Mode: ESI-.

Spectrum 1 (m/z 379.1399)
72.992 = 18; 113.023 = 13; 163.039 = 15; 177.128 = 17 (C12H17O-); 233.154 = 13; 235.170 = 17; 245.155 = 24 (C16H21O2- (loss of C3H2O6)); 261.149 = 22 (C16H21O3- (loss of C3H2O5)); 277.144 = 17; 305.141 = 12; 307.155 = 12 (C17H23O5- (loss of C2O3)); 333.135 = 20 (C18H21O6- (loss of CH2O2)); 351.145 = 100 (C18H23O7- (loss of CO)); 379.139 = 39 (C19H23O8- precursor)
Identity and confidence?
The ion is C19H23O8-. Estimated probability 0.97. CE 27.5.

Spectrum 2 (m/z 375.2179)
59.012 = 9; 78.958 = 31; 93.033 = 29; 96.968 = 11; 121.028 = 7; 227.202 = 3; 247.206 = 5 (C17H27O- (loss of C5H4O4)); 279.233 = 6; 291.197 = 4 (C18H27O3- (loss of C4H4O2)); 303.233 = 100 (C20H31O2- (loss of C2O3)); 304.236 = 6; 331.228 = 31 (C21H31O3- (loss of CO2)); 357.208 = 4 (C22H29O4- (loss of H2O)); 375.218 = 77 (C22H31O5- precursor)
Annotation?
The ion is C22H31O5-. Estimated probability 0.98. CE 27.5.

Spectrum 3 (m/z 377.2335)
106.041 = 4; 119.049 = 2; 121.028 = 3; 177.091 = 2; 231.139 = 2; 247.170 = 7 (C16H23O2- (loss of C6H10O3)); 259.171 = 2; 285.223 = 3; 303.234 = 3 (C20H31O2- (loss of C2H2O3)); 313.217 = 28 (C21H29O2- (loss of CH2O2 + H2O)); 315.233 = 3; 333.244 = 69 (C21H33O3- (loss of CO2)); 334.247 = 5; 377.234 = 100 (C22H33O5- precursor)
Best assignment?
The ion is C22H33O5-. Estimated probability 0.98. CE 27.5.

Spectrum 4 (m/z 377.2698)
59.012 = 3; 106.041 = 3; 119.049 = 4; 121.028 = 5; 203.143 = 4; 261.186 = 5 (C17H25O2- (loss of C6H12O2)); 277.217 = 6 (C18H29O2- (loss of C5H8O2)); 315.233 = 7 (C21H31O2- (loss of C2H6O2)); 315.270 = 4 (C22H35O- (loss of CH2O3)); 331.264 = 37 (C22H35O2- (loss of CH2O2)); 332.267 = 3; 333.280 = 67 (C22H37O2- (loss of CO2)); 334.283 = 6; 377.270 = 100 (C23H37O4- precursor)
What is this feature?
The ion is C23H37O4-. Estimated probability 1.00. CE 27.5.

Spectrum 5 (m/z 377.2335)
85.064 = 3; 106.041 = 3; 108.020 = 3; 119.049 = 3; 121.028 = 4; 203.143 = 4; 219.139 = 13 (C14H19O2- (loss of C8H14O3)); 233.155 = 3 (C15H21O2- (loss of C7H12O3)); 243.175 = 3 (C17H23O- (loss of C5H10O4)); 247.170 = 10 (C16H23O2- (loss of C6H10O3)); 313.218 = 11 (C21H29O2- (loss of CH2O2 + H2O)); 315.233 = 15 (C21H31O2- (loss of CH2O3)); 333.244 = 15 (C21H33O3- (loss of CO2)); 377.233 = 100 (C22H33O5- precursor)
What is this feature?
The ion is C22H33O5-. Estimated probability 1.00. CE 27.5.

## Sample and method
Source given for the study: Ginkgo biloba
Instrument: Q Exactive
Data set: Reference metabolome of Ginkgo biloba, several tissues, redundant spectra removed
